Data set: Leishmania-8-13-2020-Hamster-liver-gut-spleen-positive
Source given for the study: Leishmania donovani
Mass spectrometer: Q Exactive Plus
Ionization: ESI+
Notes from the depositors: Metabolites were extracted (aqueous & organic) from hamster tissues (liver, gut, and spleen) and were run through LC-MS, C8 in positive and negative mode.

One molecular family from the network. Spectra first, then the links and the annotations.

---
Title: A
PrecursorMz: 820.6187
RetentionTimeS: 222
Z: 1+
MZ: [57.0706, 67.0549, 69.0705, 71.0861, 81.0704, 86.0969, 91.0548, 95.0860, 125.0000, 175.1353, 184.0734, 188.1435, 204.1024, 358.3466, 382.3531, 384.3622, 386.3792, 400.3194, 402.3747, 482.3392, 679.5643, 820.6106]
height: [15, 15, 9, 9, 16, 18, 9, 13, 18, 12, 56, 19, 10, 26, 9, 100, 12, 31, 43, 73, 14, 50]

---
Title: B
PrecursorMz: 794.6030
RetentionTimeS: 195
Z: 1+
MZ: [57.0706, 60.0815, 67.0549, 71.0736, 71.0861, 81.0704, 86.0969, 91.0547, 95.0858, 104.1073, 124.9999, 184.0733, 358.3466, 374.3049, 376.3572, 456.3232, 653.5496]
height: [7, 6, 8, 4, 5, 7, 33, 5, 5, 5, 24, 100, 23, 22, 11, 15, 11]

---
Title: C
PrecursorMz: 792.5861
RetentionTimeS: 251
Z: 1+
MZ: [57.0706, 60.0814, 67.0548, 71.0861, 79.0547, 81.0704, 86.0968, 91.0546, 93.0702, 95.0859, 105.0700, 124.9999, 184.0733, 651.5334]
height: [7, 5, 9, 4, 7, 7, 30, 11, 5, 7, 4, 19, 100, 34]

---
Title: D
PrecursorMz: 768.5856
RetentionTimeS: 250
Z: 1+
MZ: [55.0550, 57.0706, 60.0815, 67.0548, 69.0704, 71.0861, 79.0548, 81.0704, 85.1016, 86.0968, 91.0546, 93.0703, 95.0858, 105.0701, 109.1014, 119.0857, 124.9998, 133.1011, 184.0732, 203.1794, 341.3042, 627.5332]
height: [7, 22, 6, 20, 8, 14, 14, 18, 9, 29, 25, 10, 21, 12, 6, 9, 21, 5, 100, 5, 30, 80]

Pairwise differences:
C = D +C2 (24.0004)
B = C +H2 (2.0170)
A = B +C2H2 (26.0157)

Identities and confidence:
C: [M+H]+ of PC O-38:6, C46H82NO7P (rule-based lipid annotation).
D: [M+H]+ of PC O-36:4, C44H82NO7P (rule-based lipid annotation).
B: [M+H]+ of PC O-38:5, C46H84NO7P (rule-based lipid annotation).
A: Lipid: PC O-40:6 (C48H86NO7P, [M+H]+).
